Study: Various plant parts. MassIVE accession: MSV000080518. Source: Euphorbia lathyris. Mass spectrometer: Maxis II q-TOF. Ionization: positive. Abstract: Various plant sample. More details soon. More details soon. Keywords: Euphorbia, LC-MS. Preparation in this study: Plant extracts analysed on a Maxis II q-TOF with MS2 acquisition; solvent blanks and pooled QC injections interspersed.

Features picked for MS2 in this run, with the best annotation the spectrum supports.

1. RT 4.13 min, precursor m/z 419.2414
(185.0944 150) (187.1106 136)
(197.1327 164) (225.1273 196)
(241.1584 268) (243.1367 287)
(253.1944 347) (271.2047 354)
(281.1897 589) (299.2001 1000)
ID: C24H35O6+; most likely C24H34O6 as [M+H]+. No structure assigned.
Peak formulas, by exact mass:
  185.0944: C13H13O+
  187.1106: C13H15O+
  225.1273: C16H17O+ loss of C8H18O5
  241.1584: C17H21O+ loss of C7H14O5
  243.1367: C16H19O2+ loss of C8H16O4
  253.1944: C19H25+ loss of C5H10O6
  271.2047: C19H27O+ loss of C5H8O5
  281.1897: C20H25O+ loss of C4H10O5
  299.2001: C20H27O2+ loss of C4H8O4

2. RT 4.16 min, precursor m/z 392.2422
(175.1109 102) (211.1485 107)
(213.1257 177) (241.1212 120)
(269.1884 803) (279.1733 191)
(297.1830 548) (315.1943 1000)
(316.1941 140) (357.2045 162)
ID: C22H34NO5+; most likely C22H30O5 as [M+NH4]+. No structure assigned.
Ranked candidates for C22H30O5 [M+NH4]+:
  Guanacastepene A, CC(=O)OC1C(=O)C2=CC3=C(C=O)C(O)CCC3(C)CCC2(C)C1C(C)C, p=0.10
  not listed, p=0.90
Peak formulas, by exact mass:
  175.1109: C12H15O+
  213.1257: C15H17O+ loss of C7H17NO4
  269.1884: C19H25O+ loss of C3H9NO4
  279.1733: C20H23O+ loss of C2H11NO4
  297.1830: C20H25O2+ loss of C2H9NO3
  315.1943: C20H27O3+ loss of C2H7NO2
  357.2045: C22H29O4+ loss of H2O + NH3

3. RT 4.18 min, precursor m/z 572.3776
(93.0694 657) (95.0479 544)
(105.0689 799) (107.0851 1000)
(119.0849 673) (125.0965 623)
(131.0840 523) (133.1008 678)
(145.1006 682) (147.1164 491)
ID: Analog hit: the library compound | C=C1C(OC2OC(CO)C(O)C(O)C2O)CC2C(C)(C)C(O)CCC2(C)C1CCC(C)=CCO | [M+NH4]+ | delta +70.0419 | +C4H6O. Likely C30H50O9, observed as [M+NH4]+. Treat the relationship as a lead only.
Peak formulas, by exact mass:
  93.0694: C7H9+
  105.0689: C8H9+
  107.0851: C8H11+
  119.0849: C9H11+
  131.0840: C10H11+
  145.1006: C11H13+
  147.1164: C11H15+

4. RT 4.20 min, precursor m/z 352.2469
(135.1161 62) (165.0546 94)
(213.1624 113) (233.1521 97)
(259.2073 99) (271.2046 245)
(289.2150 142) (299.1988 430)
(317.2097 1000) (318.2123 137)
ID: C20H34NO4+; most likely C20H30O4 as [M+NH4]+. No structure assigned.
Peak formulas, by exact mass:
  135.1161: C10H15+
  165.0546: C9H9O3+ loss of C11H25NO
  233.1521: C15H21O2+ loss of C5H13NO2
  271.2046: C19H27O+ loss of CH7NO3
  289.2150: C19H29O2+ loss of CH5NO2
  299.1988: C20H27O2+ loss of 2 H2O + NH3
  317.2097: C20H29O3+ loss of H2O + NH3

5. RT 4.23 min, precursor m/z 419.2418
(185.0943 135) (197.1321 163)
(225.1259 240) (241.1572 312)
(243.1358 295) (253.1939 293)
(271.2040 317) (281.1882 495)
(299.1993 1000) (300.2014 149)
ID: C24H35O6+; most likely C24H34O6 as [M+H]+. No structure assigned.
Peak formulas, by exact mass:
  185.0943: C13H13O+
  197.1321: C15H17+
  225.1259: C16H17O+ loss of C8H18O5
  241.1572: C17H21O+ loss of C7H14O5
  243.1358: C16H19O2+ loss of C8H16O4
  253.1939: C19H25+ loss of C5H10O6
  271.2040: C19H27O+ loss of C5H8O5
  281.1882: C20H25O+ loss of C4H10O5
  299.1993: C20H27O2+ loss of C4H8O4

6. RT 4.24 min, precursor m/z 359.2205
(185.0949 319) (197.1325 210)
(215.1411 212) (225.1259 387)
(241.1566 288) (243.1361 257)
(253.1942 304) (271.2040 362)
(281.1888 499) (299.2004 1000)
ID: Ion formula C22H31O4+; adduct and structure open.
Peak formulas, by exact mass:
  185.0949: C13H13O+ loss of C9H18O3
  197.1325: C15H17+ loss of C7H14O4
  215.1411: C15H19O+ loss of C7H12O3
  225.1259: C16H17O+ loss of C6H14O3
  241.1566: C17H21O+ loss of C5H10O3
  243.1361: C16H19O2+ loss of C6H12O2
  253.1942: C19H25+ loss of C3H6O4
  271.2040: C19H27O+ loss of C3H4O3
  281.1888: C20H25O+ loss of C2H6O3
  299.2004: C20H27O2+ loss of C2H4O2

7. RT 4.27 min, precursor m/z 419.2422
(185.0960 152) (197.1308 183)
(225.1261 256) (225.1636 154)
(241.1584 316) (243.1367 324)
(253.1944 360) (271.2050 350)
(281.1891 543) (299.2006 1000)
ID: C24H35O6+; most likely C24H34O6 as [M+H]+. No structure assigned.
Peak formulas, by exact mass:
  185.0960: C13H13O+
  197.1308: C15H17+
  225.1261: C16H17O+ loss of C8H18O5
  225.1636: C17H21+ loss of C7H14O6
  241.1584: C17H21O+ loss of C7H14O5
  243.1367: C16H19O2+ loss of C8H16O4
  253.1944: C19H25+ loss of C5H10O6
  271.2050: C19H27O+ loss of C5H8O5
  281.1891: C20H25O+ loss of C4H10O5
  299.2006: C20H27O2+ loss of C4H8O4

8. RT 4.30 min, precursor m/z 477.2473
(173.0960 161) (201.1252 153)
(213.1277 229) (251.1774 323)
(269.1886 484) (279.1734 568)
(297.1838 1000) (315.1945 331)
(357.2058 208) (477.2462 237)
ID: C26H37O8+; most likely C26H36O8 as [M+H]+. No structure assigned.
Peak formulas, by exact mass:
  173.0960: C12H13O+
  201.1252: C14H17O+
  251.1774: C19H23+
  269.1886: C19H25O+
  279.1734: C20H23O+ loss of C6H14O7
  297.1838: C20H25O2+ loss of C6H12O6
  315.1945: C20H27O3+ loss of C6H10O5
  357.2058: C22H29O4+ loss of C4H8O4
  477.2462: C26H37O8+ (precursor)

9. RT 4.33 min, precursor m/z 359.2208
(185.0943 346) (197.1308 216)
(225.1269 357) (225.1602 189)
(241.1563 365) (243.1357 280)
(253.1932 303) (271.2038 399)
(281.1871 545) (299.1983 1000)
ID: Ion formula C22H31O4+; adduct and structure open.
Peak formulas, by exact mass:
  185.0943: C13H13O+ loss of C9H18O3
  197.1308: C15H17+ loss of C7H14O4
  225.1269: C16H17O+ loss of C6H14O3
  241.1563: C17H21O+ loss of C5H10O3
  243.1357: C16H19O2+ loss of C6H12O2
  253.1932: C19H25+ loss of C3H6O4
  271.2038: C19H27O+ loss of C3H4O3
  281.1871: C20H25O+ loss of C2H6O3
  299.1983: C20H27O2+ loss of C2H4O2

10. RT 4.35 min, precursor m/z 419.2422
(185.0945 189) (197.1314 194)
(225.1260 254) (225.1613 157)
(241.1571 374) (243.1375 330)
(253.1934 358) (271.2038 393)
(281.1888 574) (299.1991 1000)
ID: C24H35O6+; most likely C24H34O6 as [M+H]+. No structure assigned.
Peak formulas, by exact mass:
  185.0945: C13H13O+
  197.1314: C15H17+
  225.1260: C16H17O+ loss of C8H18O5
  225.1613: C17H21+ loss of C7H14O6
  241.1571: C17H21O+ loss of C7H14O5
  243.1375: C16H19O2+ loss of C8H16O4
  253.1934: C19H25+ loss of C5H10O6
  271.2038: C19H27O+ loss of C5H8O5
  281.1888: C20H25O+ loss of C4H10O5
  299.1991: C20H27O2+ loss of C4H8O4

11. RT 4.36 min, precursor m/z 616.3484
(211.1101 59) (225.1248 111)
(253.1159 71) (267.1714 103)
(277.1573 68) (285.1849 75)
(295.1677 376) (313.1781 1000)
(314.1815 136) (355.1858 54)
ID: C34H50NO9+; most likely C34H46O9 as [M+NH4]+. No structure assigned. Class: Prenol lipids.
Peak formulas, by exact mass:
  211.1101: C15H15O+
  225.1248: C16H17O+
  267.1714: C19H23O+
  277.1573: C20H21O+
  285.1849: C19H25O2+
  295.1677: C20H23O2+
  313.1781: C20H25O3+

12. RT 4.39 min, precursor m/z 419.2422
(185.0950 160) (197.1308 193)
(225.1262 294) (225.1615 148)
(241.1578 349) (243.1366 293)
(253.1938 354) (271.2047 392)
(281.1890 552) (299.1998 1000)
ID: C24H35O6+; most likely C24H34O6 as [M+H]+. No structure assigned.
Peak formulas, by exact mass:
  185.0950: C13H13O+
  197.1308: C15H17+
  225.1262: C16H17O+ loss of C8H18O5
  225.1615: C17H21+ loss of C7H14O6
  241.1578: C17H21O+ loss of C7H14O5
  243.1366: C16H19O2+ loss of C8H16O4
  253.1938: C19H25+ loss of C5H10O6
  271.2047: C19H27O+ loss of C5H8O5
  281.1890: C20H25O+ loss of C4H10O5
  299.1998: C20H27O2+ loss of C4H8O4

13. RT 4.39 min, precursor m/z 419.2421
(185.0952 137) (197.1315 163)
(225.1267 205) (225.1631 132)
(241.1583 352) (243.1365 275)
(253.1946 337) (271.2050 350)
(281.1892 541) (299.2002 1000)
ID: C24H35O6+; most likely C24H34O6 as [M+H]+. No structure assigned.
Peak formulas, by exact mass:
  185.0952: C13H13O+
  197.1315: C15H17+
  225.1267: C16H17O+ loss of C8H18O5
  225.1631: C17H21+ loss of C7H14O6
  241.1583: C17H21O+ loss of C7H14O5
  243.1365: C16H19O2+ loss of C8H16O4
  253.1946: C19H25+ loss of C5H10O6
  271.2050: C19H27O+ loss of C5H8O5
  281.1892: C20H25O+ loss of C4H10O5
  299.2002: C20H27O2+ loss of C4H8O4

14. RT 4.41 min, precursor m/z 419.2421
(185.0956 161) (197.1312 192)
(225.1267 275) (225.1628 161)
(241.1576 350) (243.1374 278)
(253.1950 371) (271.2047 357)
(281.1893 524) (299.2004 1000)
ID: C24H35O6+; most likely C24H34O6 as [M+H]+. No structure assigned.
Peak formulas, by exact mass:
  185.0956: C13H13O+
  197.1312: C15H17+
  225.1267: C16H17O+ loss of C8H18O5
  225.1628: C17H21+ loss of C7H14O6
  241.1576: C17H21O+ loss of C7H14O5
  243.1374: C16H19O2+ loss of C8H16O4
  253.1950: C19H25+ loss of C5H10O6
  271.2047: C19H27O+ loss of C5H8O5
  281.1893: C20H25O+ loss of C4H10O5
  299.2004: C20H27O2+ loss of C4H8O4

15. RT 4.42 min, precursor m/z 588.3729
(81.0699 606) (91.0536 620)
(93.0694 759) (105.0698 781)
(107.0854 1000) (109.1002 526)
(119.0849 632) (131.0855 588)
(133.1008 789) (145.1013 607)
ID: C30H54NO10+; most likely C30H50O10 as [M+NH4]+. No structure assigned.
Peak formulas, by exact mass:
  81.0699: C6H9+
  91.0536: C7H7+
  93.0694: C7H9+
  105.0698: C8H9+
  107.0854: C8H11+
  109.1002: C8H13+
  119.0849: C9H11+
  131.0855: C10H11+
  145.1013: C11H13+

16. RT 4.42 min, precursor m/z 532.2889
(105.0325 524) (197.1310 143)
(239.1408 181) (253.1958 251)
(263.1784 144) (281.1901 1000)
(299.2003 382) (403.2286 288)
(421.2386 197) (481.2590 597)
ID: C29H42NO8+; most likely C29H38O8 as [M+NH4]+. No structure assigned.
Peak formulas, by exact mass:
  105.0325: C7H5O+
  197.1310: C15H17+
  239.1408: C17H19O+
  263.1784: C20H23+
  281.1901: C20H25O+
  299.2003: C20H27O2+
  403.2286: C20H35O8+ loss of C9H7N

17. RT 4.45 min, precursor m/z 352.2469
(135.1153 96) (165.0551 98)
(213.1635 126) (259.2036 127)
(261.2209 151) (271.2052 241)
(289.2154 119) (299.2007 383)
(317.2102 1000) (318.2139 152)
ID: C20H34NO4+; most likely C20H30O4 as [M+NH4]+. No structure assigned.
Peak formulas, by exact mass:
  135.1153: C10H15+
  259.2036: C18H27O+ loss of C2H7NO3
  261.2209: C18H29O+ loss of C2H5NO3
  271.2052: C19H27O+ loss of CH7NO3
  289.2154: C19H29O2+ loss of CH5NO2
  299.2007: C20H27O2+ loss of 2 H2O + NH3
  317.2102: C20H29O3+ loss of H2O + NH3

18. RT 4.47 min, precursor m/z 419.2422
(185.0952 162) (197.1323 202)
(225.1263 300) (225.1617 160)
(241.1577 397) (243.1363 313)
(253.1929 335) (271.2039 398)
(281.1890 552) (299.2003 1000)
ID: C24H35O6+; most likely C24H34O6 as [M+H]+. No structure assigned.
Peak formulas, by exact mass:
  185.0952: C13H13O+
  197.1323: C15H17+
  225.1263: C16H17O+ loss of C8H18O5
  225.1617: C17H21+ loss of C7H14O6
  241.1577: C17H21O+ loss of C7H14O5
  243.1363: C16H19O2+ loss of C8H16O4
  253.1929: C19H25+ loss of C5H10O6
  271.2039: C19H27O+ loss of C5H8O5
  281.1890: C20H25O+ loss of C4H10O5
  299.2003: C20H27O2+ loss of C4H8O4

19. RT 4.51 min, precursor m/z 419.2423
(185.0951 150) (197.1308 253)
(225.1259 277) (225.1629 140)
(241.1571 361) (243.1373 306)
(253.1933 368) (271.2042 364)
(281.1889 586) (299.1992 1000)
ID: C24H35O6+; most likely C24H34O6 as [M+H]+. No structure assigned.
Peak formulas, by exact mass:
  185.0951: C13H13O+
  197.1308: C15H17+
  225.1259: C16H17O+ loss of C8H18O5
  225.1629: C17H21+ loss of C7H14O6
  241.1571: C17H21O+ loss of C7H14O5
  243.1373: C16H19O2+ loss of C8H16O4
  253.1933: C19H25+ loss of C5H10O6
  271.2042: C19H27O+ loss of C5H8O5
  281.1889: C20H25O+ loss of C4H10O5
  299.1992: C20H27O2+ loss of C4H8O4

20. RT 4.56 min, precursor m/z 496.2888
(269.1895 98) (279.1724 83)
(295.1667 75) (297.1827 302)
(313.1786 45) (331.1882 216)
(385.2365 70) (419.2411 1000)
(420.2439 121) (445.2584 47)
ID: C26H42NO8+; most likely C26H38O8 as [M+NH4]+. No structure assigned.
Peak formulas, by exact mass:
  269.1895: C19H25O+
  331.1882: C20H27O4+ loss of C6H15NO4
  385.2365: C24H33O4+ loss of C2H9NO4
  419.2411: C24H35O6+ loss of C2H7NO2

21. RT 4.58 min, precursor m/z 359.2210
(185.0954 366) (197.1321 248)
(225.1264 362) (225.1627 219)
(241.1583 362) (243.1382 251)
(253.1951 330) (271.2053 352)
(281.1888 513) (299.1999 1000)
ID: Ion formula C22H31O4+; adduct and structure open.
Peak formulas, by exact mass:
  185.0954: C13H13O+ loss of C9H18O3
  197.1321: C15H17+ loss of C7H14O4
  225.1264: C16H17O+ loss of C6H14O3
  225.1627: C17H21+ loss of C5H10O4
  241.1583: C17H21O+ loss of C5H10O3
  253.1951: C19H25+ loss of C3H6O4
  271.2053: C19H27O+ loss of C3H4O3
  281.1888: C20H25O+ loss of C2H6O3
  299.1999: C20H27O2+ loss of C2H4O2

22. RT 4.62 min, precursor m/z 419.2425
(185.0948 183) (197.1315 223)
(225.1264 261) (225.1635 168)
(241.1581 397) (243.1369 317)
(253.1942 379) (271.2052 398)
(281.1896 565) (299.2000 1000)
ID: C24H35O6+; most likely C24H34O6 as [M+H]+. No structure assigned.
Peak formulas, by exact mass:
  185.0948: C13H13O+
  197.1315: C15H17+
  225.1264: C16H17O+ loss of C8H18O5
  225.1635: C17H21+ loss of C7H14O6
  241.1581: C17H21O+ loss of C7H14O5
  243.1369: C16H19O2+ loss of C8H16O4
  253.1942: C19H25+ loss of C5H10O6
  271.2052: C19H27O+ loss of C5H8O5
  281.1896: C20H25O+ loss of C4H10O5
  299.2000: C20H27O2+ loss of C4H8O4

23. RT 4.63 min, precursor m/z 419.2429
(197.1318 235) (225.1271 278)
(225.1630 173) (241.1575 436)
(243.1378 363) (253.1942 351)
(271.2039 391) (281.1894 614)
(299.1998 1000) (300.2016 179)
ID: C24H35O6+; most likely C24H34O6 as [M+H]+. No structure assigned.
Peak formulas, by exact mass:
  197.1318: C15H17+
  225.1271: C16H17O+ loss of C8H18O5
  225.1630: C17H21+ loss of C7H14O6
  241.1575: C17H21O+ loss of C7H14O5
  243.1378: C16H19O2+ loss of C8H16O4
  253.1942: C19H25+ loss of C5H10O6
  271.2039: C19H27O+ loss of C5H8O5
  281.1894: C20H25O+ loss of C4H10O5
  299.1998: C20H27O2+ loss of C4H8O4

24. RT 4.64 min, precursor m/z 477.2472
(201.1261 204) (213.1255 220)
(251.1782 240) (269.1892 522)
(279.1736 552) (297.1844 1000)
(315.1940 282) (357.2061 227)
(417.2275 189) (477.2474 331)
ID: C26H37O8+; most likely C26H36O8 as [M+H]+. No structure assigned.
Peak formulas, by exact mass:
  201.1261: C14H17O+
  213.1255: C15H17O+
  251.1782: C19H23+
  269.1892: C19H25O+
  279.1736: C20H23O+ loss of C6H14O7
  297.1844: C20H25O2+ loss of C6H12O6
  315.1940: C20H27O3+ loss of C6H10O5
  357.2061: C22H29O4+ loss of C4H8O4
  417.2275: C24H33O6+ loss of C2H4O2
  477.2474: C26H37O8+ (precursor)

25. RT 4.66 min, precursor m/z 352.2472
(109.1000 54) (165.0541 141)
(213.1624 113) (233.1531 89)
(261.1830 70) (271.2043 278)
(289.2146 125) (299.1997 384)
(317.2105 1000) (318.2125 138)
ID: C20H34NO4+; most likely C20H30O4 as [M+NH4]+. No structure assigned.
Peak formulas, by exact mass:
  109.1000: C8H13+
  165.0541: C9H9O3+ loss of C11H25NO
  233.1531: C15H21O2+ loss of C5H13NO2
  261.1830: C17H25O2+ loss of C3H9NO2
  271.2043: C19H27O+ loss of CH7NO3
  289.2146: C19H29O2+ loss of CH5NO2
  299.1997: C20H27O2+ loss of 2 H2O + NH3
  317.2105: C20H29O3+ loss of H2O + NH3

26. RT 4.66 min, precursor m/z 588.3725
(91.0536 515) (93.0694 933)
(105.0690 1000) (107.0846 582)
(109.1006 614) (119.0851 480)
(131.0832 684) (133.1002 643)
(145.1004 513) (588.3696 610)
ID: C30H54NO10+; most likely C30H50O10 as [M+NH4]+. No structure assigned.
Peak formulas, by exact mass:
  91.0536: C7H7+
  93.0694: C7H9+
  105.0690: C8H9+
  107.0846: C8H11+
  109.1006: C8H13+
  119.0851: C9H11+
  145.1004: C11H13+
  588.3696: C30H54NO10+ (precursor)

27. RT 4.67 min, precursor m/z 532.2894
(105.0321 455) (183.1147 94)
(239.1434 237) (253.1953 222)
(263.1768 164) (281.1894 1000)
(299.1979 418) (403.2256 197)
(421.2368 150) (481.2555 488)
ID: C29H42NO8+; most likely C29H38O8 as [M+NH4]+. No structure assigned.
Peak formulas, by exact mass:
  105.0321: C7H5O+
  183.1147: C14H15+
  263.1768: C20H23+
  281.1894: C20H25O+
  299.1979: C20H27O2+
  403.2256: C27H31O3+ loss of C2H11NO5
  421.2368: C27H33O4+ loss of C2H9NO4

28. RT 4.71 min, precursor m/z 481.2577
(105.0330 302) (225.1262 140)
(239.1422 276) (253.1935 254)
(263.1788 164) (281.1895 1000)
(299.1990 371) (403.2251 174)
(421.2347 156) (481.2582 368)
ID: Ion formula C29H37O6+; adduct and structure open.
Peak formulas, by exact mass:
  105.0330: C7H5O+
  225.1262: C16H17O+
  239.1422: C17H19O+
  253.1935: C19H25+
  263.1788: C20H23+
  281.1895: C20H25O+
  299.1990: C20H27O2+ loss of C9H10O4
  403.2251: C27H31O3+ loss of C2H6O3
  421.2347: C27H33O4+ loss of C2H4O2
  481.2582: C29H37O6+ (precursor)

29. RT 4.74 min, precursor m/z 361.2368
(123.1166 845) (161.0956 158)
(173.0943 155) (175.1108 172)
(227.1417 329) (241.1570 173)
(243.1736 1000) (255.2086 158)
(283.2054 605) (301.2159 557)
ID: Ion formula C22H33O4+; adduct and structure open.
Peak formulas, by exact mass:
  123.1166: C9H15+
  161.0956: C11H13O+
  173.0943: C12H13O+ loss of C10H20O3
  175.1108: C12H15O+ loss of C10H18O3
  227.1417: C16H19O+ loss of C6H14O3
  241.1570: C17H21O+ loss of C5H12O3
  243.1736: C17H23O+ loss of C5H10O3
  255.2086: C19H27+ loss of C3H6O4
  283.2054: C20H27O+ loss of C2H6O3
  301.2159: C20H29O2+ loss of C2H4O2

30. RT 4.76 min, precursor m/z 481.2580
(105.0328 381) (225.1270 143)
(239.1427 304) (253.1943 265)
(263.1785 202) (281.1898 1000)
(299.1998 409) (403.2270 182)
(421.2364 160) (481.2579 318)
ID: Ion formula C29H37O6+; adduct and structure open.
Peak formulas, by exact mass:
  105.0328: C7H5O+
  225.1270: C16H17O+
  239.1427: C17H19O+
  253.1943: C19H25+
  263.1785: C20H23+
  281.1898: C20H25O+
  299.1998: C20H27O2+ loss of C9H10O4
  403.2270: C27H31O3+ loss of C2H6O3
  421.2364: C27H33O4+ loss of C2H4O2
  481.2579: C29H37O6+ (precursor)

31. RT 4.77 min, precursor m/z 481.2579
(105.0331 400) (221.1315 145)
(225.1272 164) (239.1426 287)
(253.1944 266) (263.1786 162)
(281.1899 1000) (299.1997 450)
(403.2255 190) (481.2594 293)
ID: Ion formula C29H37O6+; adduct and structure open.
Peak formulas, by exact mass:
  105.0331: C7H5O+
  221.1315: C17H17+
  225.1272: C16H17O+
  239.1426: C17H19O+
  253.1944: C19H25+
  263.1786: C20H23+
  281.1899: C20H25O+
  299.1997: C20H27O2+ loss of C9H10O4
  403.2255: C27H31O3+ loss of C2H6O3
  481.2594: C29H37O6+ (precursor)

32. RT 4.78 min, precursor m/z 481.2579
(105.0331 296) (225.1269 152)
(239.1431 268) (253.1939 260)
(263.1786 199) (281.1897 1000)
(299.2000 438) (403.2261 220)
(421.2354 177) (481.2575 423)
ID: Ion formula C29H37O6+; adduct and structure open.
Peak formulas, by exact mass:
  105.0331: C7H5O+
  225.1269: C16H17O+
  239.1431: C17H19O+
  253.1939: C19H25+
  263.1786: C20H23+
  281.1897: C20H25O+
  299.2000: C20H27O2+ loss of C9H10O4
  403.2261: C27H31O3+ loss of C2H6O3
  421.2354: C27H33O4+ loss of C2H4O2
  481.2575: C29H37O6+ (precursor)

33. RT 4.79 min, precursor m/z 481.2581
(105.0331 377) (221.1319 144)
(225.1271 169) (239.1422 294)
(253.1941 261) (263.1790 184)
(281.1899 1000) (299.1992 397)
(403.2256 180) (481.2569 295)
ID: Ion formula C29H37O6+; adduct and structure open.
Peak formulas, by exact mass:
  105.0331: C7H5O+
  221.1319: C17H17+
  225.1271: C16H17O+
  239.1422: C17H19O+
  253.1941: C19H25+
  263.1790: C20H23+
  281.1899: C20H25O+
  299.1992: C20H27O2+ loss of C9H10O4
  403.2256: C27H31O3+ loss of C2H6O3
  481.2569: C29H37O6+ (precursor)

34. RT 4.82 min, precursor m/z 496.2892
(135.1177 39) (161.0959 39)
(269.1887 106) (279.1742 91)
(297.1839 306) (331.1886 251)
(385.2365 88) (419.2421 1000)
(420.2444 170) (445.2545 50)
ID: C26H42NO8+; most likely C26H38O8 as [M+NH4]+. No structure assigned.
Peak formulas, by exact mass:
  269.1887: C19H25O+
  331.1886: C20H27O4+ loss of C6H15NO4
  385.2365: C24H33O4+ loss of C2H9NO4
  419.2421: C24H35O6+ loss of C2H7NO2

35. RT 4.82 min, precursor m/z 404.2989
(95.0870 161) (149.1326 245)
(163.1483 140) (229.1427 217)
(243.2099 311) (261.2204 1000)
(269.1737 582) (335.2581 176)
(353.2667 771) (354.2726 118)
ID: C21H42NO6+; most likely C21H38O6 as [M+NH4]+. No structure assigned.
Peak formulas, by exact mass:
  163.1483: C12H19+
  229.1427: C12H21O4+ loss of C9H21NO2
  243.2099: C18H27+ loss of C3H15NO6
  261.2204: C18H29O+ loss of C3H13NO5

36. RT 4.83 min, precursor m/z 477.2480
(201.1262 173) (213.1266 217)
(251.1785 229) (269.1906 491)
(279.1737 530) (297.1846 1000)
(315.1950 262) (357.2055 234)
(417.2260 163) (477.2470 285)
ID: C26H37O8+; most likely C26H36O8 as [M+H]+. No structure assigned.
Peak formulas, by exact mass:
  201.1262: C14H17O+
  213.1266: C15H17O+
  251.1785: C19H23+
  279.1737: C20H23O+ loss of C6H14O7
  297.1846: C20H25O2+ loss of C6H12O6
  315.1950: C20H27O3+ loss of C6H10O5
  357.2055: C22H29O4+ loss of C4H8O4
  417.2260: C24H33O6+ loss of C2H4O2
  477.2470: C26H37O8+ (precursor)

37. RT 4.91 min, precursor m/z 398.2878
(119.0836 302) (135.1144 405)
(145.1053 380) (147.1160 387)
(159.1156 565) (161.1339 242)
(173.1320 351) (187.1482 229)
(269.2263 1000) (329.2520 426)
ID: Ion formula C22H40NO5+; adduct and structure open.
Peak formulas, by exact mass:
  147.1160: C11H15+
  159.1156: C12H15+
  173.1320: C13H17+
  187.1482: C14H19+
  269.2263: C20H29+ loss of C2H11NO5

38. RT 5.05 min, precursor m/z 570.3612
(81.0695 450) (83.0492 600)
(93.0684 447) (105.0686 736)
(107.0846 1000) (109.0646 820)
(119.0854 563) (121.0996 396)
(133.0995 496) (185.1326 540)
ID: C30H52NO9+; most likely C30H48O9 as [M+NH4]+. No structure assigned.
Peak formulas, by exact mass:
  81.0695: C6H9+
  83.0492: C5H7O+
  93.0684: C7H9+
  105.0686: C8H9+
  107.0846: C8H11+
  109.0646: C7H9O+
  119.0854: C9H11+
  185.1326: C14H17+
